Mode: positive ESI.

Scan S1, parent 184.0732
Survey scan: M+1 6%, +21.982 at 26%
m/z 58.0656, intensità 81 C3H8N+ | m/z 60.0811, intensità 229 C3H10N+ | m/z 71.0732, intensità 320 | m/z 86.0964, intensità 777 C5H12N+ loss of H3PO4 | m/z 98.9843, intensità 684 H4O4P+ loss of C5H11N | m/z 104.1069, intensità 79 C5H14NO+ loss of HPO3 | m/z 125.0001, intensità 740 C2H6O4P+ loss of C3H9N | m/z 137.8963, intensità 72 | m/z 184.0736, intensità 999 C5H15NO4P+ precursor
Call: Ion formula C5H15NO4P+; adduct and structure open. Estimated probability 1.00. RT 18.6 min. Collision energy 53.

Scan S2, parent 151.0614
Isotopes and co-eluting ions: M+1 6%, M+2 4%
m/z 55.0294, intensità 61 C2H3N2+ loss of C4H4N2O | m/z 82.0399, intensità 56 C3H4N3+ loss of C3H3NO | m/z 89.0595, intensità 58 | m/z 92.0031, intensità 85 | m/z 94.0401, intensità 82 C4H4N3+ loss of C2H3NO | m/z 101.8675, intensità 51 | m/z 110.0352, intensità 181 C4H4N3O+ loss of C2H3N | m/z 151.0615, intensità 999 C6H7N4O+ precursor
Call: Ion formula C6H7N4O+; adduct and structure open. Estimated probability 1.00. RT 18.9 min. Collision energy 53.

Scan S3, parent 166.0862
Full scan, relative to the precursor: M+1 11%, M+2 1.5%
m/z 79.0543, intensità 64 C6H7+ loss of C3H5NO2 | m/z 91.0543, intensità 91 C7H7+ benzyl/tropylium | m/z 92.0042, intensità 64 | m/z 93.0698, intensità 47 C7H9+ loss of C2H3NO2 | m/z 95.0491, intensità 102 C6H7O+ loss of C3H5NO | m/z 103.0543, intensità 378 C8H7+ loss of CH5NO2 | m/z 105.0447, intensità 38 | m/z 120.0809, intensità 999 C8H10N+ phenylalanine immonium | m/z 148.1124, intensità 31 | m/z 166.0859, intensità 38 C9H12NO2+ precursor
Call: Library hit: Phenylalanine; C9H11NO2; [M+H]+; NC(Cc1ccccc1)C(=O)O. RT 18.4 min. Collision energy 53.

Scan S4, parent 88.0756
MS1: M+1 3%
m/z 52.9364, intensità 14 | m/z 70.0653, intensità 343 C4H8N+ loss of H2O | m/z 71.0129, intensità 151 | m/z 88.0757, intensità 999 C4H10NO+ precursor
Call: Likely formula C4H9NO ([M+H]+, ion C4H10NO+). Estimated probability 0.93. RT 18.4 min. Collision energy 53.
Chance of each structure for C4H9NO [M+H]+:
- 2-(1-Aziridinyl)ethanol, OCCN1CC1, p=15%
- pyrrolidin-3-ol, OC1CCNC1, p=6%
- Morpholine, C1COCCN1, p=6%
- 3-aminobutan-2-one, CC(=O)C(C)N, p=4%
- not listed, p=69%

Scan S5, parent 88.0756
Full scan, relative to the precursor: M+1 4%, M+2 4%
m/z 70.0653, intensità 305 C4H8N+ loss of H2O | m/z 71.0129, intensità 136 | m/z 71.0491, intensità 21 C4H7O+ loss of NH3 | m/z 71.0853, intensità 14 | m/z 88.0757, intensità 999 C4H10NO+ precursor
Call: Likely formula C4H9NO ([M+H]+, ion C4H10NO+). Estimated probability 0.97. RT 18.8 min. Collision energy 53.
Chance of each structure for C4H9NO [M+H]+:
- 2-(1-Aziridinyl)ethanol, OCCN1CC1, p=32%
- pyrrolidin-3-ol, OC1CCNC1, p=6%
- 3-aminobutan-2-one, CC(=O)C(C)N, p=5%
- not listed, p=57%

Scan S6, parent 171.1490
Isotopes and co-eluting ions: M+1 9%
m/z 55.0545, intensità 373 C4H7+ | m/z 64.0602, intensità 85 | m/z 72.0445, intensità 999 C3H6NO+ loss of C6H13N | m/z 74.0236, intensità 121 | m/z 83.0857, intensità 177 C6H11+ loss of C3H8N2O | m/z 84.0621, intensità 89 | m/z 84.0809, intensità 120 C5H10N+ loss of C4H9NO | m/z 89.0709, intensità 374 C3H9N2O+ loss of C6H10 | m/z 92.0742, intensità 103 | m/z 130.1591, intensità 237 | m/z 158.1037, intensità 99 | m/z 160.2070, intensità 84 | m/z 171.1490, intensità 622 C9H19N2O+ precursor
Call: Likely formula C9H18N2O ([M+H]+, ion C9H19N2O+). Estimated probability 0.94. RT 18.3 min. Collision energy 53.
Chance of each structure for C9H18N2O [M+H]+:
- 3-Cyclohexyl-1,1-dimethylurea, CN(C)C(=O)NC1CCCCC1, p=25%
- not listed, p=75%

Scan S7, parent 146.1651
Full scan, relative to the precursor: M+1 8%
m/z 58.0655, intensità 57 C3H8N+ loss of C4H12N2 | m/z 62.9293, intensità 135 | m/z 64.0158, intensità 74 | m/z 64.9275, intensità 37 | m/z 72.0809, intensità 999 C4H10N+ loss of C3H10N2 | m/z 75.0920, intensità 38 C3H11N2+ loss of C4H9N | m/z 84.0808, intensità 132 | m/z 94.9353, intensità 41 | m/z 95.0482, intensità 37 | m/z 100.9743, intensità 38 | m/z 112.1118, intensità 194 | m/z 129.1389, intensità 91 C7H17N2+ loss of NH3 | m/z 146.1659, intensità 68 C7H20N3+ precursor
Call: [M+H]+, C7H19N3, NCCCNCCCCN, spermidine [level 2] Stereochemistry is not determined. (Organic nitrogen compounds / Organonitrogen compounds). RT 18.5 min. Collision energy 53.

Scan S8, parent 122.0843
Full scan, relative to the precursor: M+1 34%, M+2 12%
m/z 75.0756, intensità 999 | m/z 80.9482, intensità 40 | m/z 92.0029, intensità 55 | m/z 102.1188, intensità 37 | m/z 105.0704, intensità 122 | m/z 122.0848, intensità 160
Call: Unassigned. RT 18.8 min. Collision energy 53.

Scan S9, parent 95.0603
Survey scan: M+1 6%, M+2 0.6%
m/z 54.0342, intensità 999 C3H4N+ loss of C2H3N | m/z 95.0604, intensità 35 C5H7N2+ precursor
Call: Ion formula C5H7N2+; adduct and structure open. Estimated probability 1.00. RT 18.6 min. Collision energy 53.

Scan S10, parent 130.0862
m/z 53.0024, intensità 45 C3HO+ loss of C3H11NO | m/z 57.0702, intensità 439 C4H9+ loss of C2H3NO2 | m/z 60.0560, intensità 63 | m/z 71.0129, intensità 894 C3H3O2+ loss of C3H9N | m/z 74.0964, intensità 375 C4H12N+ loss of C2O2 | m/z 84.0809, intensità 77 C5H10N+ loss of CH2O2 | m/z 85.0397, intensità 134 | m/z 88.0394, intensità 999 C3H6NO2+ loss of C3H6 | m/z 88.0757, intensità 74 C4H10NO+ loss of C2H2O | m/z 89.0793, intensità 91 | m/z 92.0038, intensità 46 | m/z 97.9547, intensità 55 | m/z 124.0812, intensità 43 | m/z 130.0868, intensità 73 C6H12NO2+ precursor
Call: Likely formula C6H11NO2 ([M+H]+, ion C6H12NO2+). Estimated probability 0.93. RT 18.3 min. Collision energy 53.
Chance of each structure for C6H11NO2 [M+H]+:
- CC(C)NC(=O)C=CO (in silico), p=9%
- 3-propoxyprop-2-enamide, CCCOC=CC(N)=O, p=3%
- 3-hydroxy-N-propylprop-2-enamide, CCCNC(=O)C=CO, p=3%
- not listed, p=85%

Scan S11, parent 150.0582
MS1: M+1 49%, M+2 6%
m/z 56.0498, intensità 999 C3H6N+ loss of C2H6O2S | m/z 61.0109, intensità 997 C2H5S+ loss of C3H7NO2 | m/z 100.0171, intensità 111 | m/z 102.0551, intensità 136 C4H8NO2+ loss of CH4S | m/z 104.0528, intensità 527 C4H10NS+ loss of CH2O2 | m/z 112.9798, intensità 98 | m/z 133.0314, intensità 298 C5H9O2S+ loss of NH3
Call: [M+H]+, C5H11NO2S, CSCCC(N)C(=O)O, Methionine [level 2] Regioisomers cannot be ruled out by MS2. RT 18.8 min. Collision energy 53.

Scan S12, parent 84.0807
m/z 50.0551, intensità 95 | m/z 56.0498, intensità 329 C3H6N+ loss of C2H4 | m/z 69.9189, intensità 128 | m/z 84.0809, intensità 999 C5H10N+ precursor
Call: Ion formula C5H10N+; adduct and structure open. May be an in-source fragment. Estimated probability 1.00. RT 18.4 min. Collision energy 53.

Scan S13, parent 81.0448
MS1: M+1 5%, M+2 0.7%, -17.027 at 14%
m/z 53.9979, intensità 352 | m/z 54.0342, intensità 999 C3H4N+ loss of HCN | m/z 81.0448, intensità 579 C4H5N2+ precursor
Call: Ion formula C4H5N2+; adduct and structure open. Estimated probability 0.99. RT 18.5 min. Collision energy 53.
Chance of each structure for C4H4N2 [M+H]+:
- Pyrimidine, c1cncnc1, p=8%
- Pyrazine, c1cnccn1, p=8%
- not listed, p=84%

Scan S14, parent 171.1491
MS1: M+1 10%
m/z 55.0546, intensità 355 C4H7+ | m/z 56.9012, intensità 80 | m/z 72.0445, intensità 999 C3H6NO+ loss of C6H13N | m/z 74.0237, intensità 88 | m/z 78.9389, intensità 87 | m/z 83.0855, intensità 198 C6H11+ loss of C3H8N2O | m/z 89.0710, intensità 386 C3H9N2O+ loss of C6H10 | m/z 130.1591, intensità 322 | m/z 171.1496, intensità 527 C9H19N2O+ precursor
Call: Likely formula C9H18N2O ([M+H]+, ion C9H19N2O+). Estimated probability 0.92. RT 18.7 min. Collision energy 53.
Chance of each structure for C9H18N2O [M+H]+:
- 3-Cyclohexyl-1,1-dimethylurea, CN(C)C(=O)NC1CCCCC1, p=44%
- not listed, p=56%

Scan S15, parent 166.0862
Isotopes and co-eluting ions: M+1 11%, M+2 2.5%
m/z 51.9965, intensità 31 | m/z 79.0543, intensità 56 C6H7+ loss of C3H5NO2 | m/z 91.0545, intensità 44 C7H7+ benzyl/tropylium | m/z 93.0700, intensità 59 C7H9+ loss of C2H3NO2 | m/z 95.0492, intensità 110 C6H7O+ loss of C3H5NO | m/z 103.0543, intensità 435 C8H7+ loss of CH5NO2 | m/z 120.0808, intensità 999 C8H10N+ phenylalanine immonium | m/z 131.0492, intensità 38 | m/z 149.9118, intensità 34 | m/z 159.1923, intensità 41 | m/z 166.0870, intensità 50 C9H12NO2+ precursor
Call: Phenylalanine, C9H11NO2, [M+H]+, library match (level 2). SMILES NC(Cc1ccccc1)C(=O)O A positional isomer or stereoisomer could give the same spectrum. RT 18.7 min. Collision energy 53.

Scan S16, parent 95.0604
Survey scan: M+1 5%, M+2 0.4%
m/z 54.0343, intensità 999 C3H4N+ loss of C2H3N
Call: Ion formula C5H7N2+; adduct and structure open. Estimated probability 1.00. RT 18.2 min. Collision energy 53.

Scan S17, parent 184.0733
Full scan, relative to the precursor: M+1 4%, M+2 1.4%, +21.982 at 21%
m/z 56.0499, intensità 77 C3H6N+ | m/z 58.0656, intensità 76 C3H8N+ | m/z 60.0812, intensità 114 C3H10N+ | m/z 71.0731, intensità 266 | m/z 86.0965, intensità 621 C5H12N+ loss of H3PO4 | m/z 98.9842, intensità 695 H4O4P+ loss of C5H11N | m/z 124.9999, intensità 632 C2H6O4P+ loss of C3H9N | m/z 140.0226, intensità 58 | m/z 184.0735, intensità 999 C5H15NO4P+ precursor
Call: Ion formula C5H15NO4P+; adduct and structure open. Estimated probability 1.00. RT 18.2 min. Collision energy 53.

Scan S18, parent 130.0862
m/z 56.0498, intensità 46 C3H6N+ loss of C3H6O2 | m/z 57.0703, intensità 518 C4H9+ loss of C2H3NO2 | m/z 60.0448, intensità 51 C2H6NO+ loss of C4H6O | m/z 60.0556, intensità 55 | m/z 70.0652, intensità 74 C4H8N+ loss of C2H4O2 | m/z 71.0129, intensità 847 C3H3O2+ loss of C3H9N | m/z 73.0566, intensità 54 | m/z 74.0965, intensità 420 C4H12N+ loss of C2O2 | m/z 81.0846, intensità 49 | m/z 84.0808, intensità 75 C5H10N+ loss of CH2O2 | m/z 85.0395, intensità 154 | m/z 88.0393, intensità 999 C3H6NO2+ loss of C3H6 | m/z 88.0758, intensità 85 C4H10NO+ loss of C2H2O | m/z 89.0790, intensità 84
Call: Likely formula C6H11NO2 ([M+H]+, ion C6H12NO2+). Estimated probability 0.92. RT 18.6 min. Collision energy 53.
Chance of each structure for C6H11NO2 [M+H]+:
- CC(C)NC(=O)C=CO (in silico), p=9%
- 3-propoxyprop-2-enamide, CCCOC=CC(N)=O, p=3%
- 3-hydroxy-N-propylprop-2-enamide, CCCNC(=O)C=CO, p=3%
- not listed, p=85%

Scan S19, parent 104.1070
m/z 58.0654, intensità 500 C3H8N+ dimethyliminium | m/z 59.0733, intensità 53 | m/z 60.0811, intensità 271 C3H10N+ protonated trimethylamine | m/z 69.0335, intensità 59 | m/z 86.0601, intensità 89 | m/z 86.0966, intensità 90 C5H12N+ loss of H2O | m/z 87.0441, intensità 320 | m/z 104.1070, intensità 999 C5H14NO+ precursor
Call: Best structure, with high confidence: Choline, C[N+](C)(C)CCO (C5H14NO, [M]+). Likely class: Organonitrogen compounds. Estimated probability 0.95. RT 18.3 min. Collision energy 53.
Chance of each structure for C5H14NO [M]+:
- Choline, C[N+](C)(C)CCO, p=95%
- not listed, p=5%

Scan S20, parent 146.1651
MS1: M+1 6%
m/z 58.0655, intensità 55 C3H8N+ loss of C4H12N2 | m/z 62.9294, intensità 120 | m/z 64.0162, intensità 85 | m/z 72.0031, intensità 41 | m/z 72.0809, intensità 999 C4H10N+ loss of C3H10N2 | m/z 84.0811, intensità 136 | m/z 92.0033, intensità 86 | m/z 100.0759, intensità 43 | m/z 112.1123, intensità 236 | m/z 121.9667, intensità 79 | m/z 122.0227, intensità 48 | m/z 129.1387, intensità 101 C7H17N2+ loss of NH3 | m/z 146.1659, intensità 160 C7H20N3+ precursor
Call: Putatively spermidine (C7H19N3, [M+H]+): NCCCCNCCCN. (Organonitrogen compounds). RT 18.9 min. Collision energy 53.

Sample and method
Instrument: Thermo Q Exactive Orbitrap
Run type: pooled QC
Sample: chromatography: HILIC; Merck SeQuant ZIC-HILIC (150 x 2.1 mm, 5 µm); material: Duodenum
Project: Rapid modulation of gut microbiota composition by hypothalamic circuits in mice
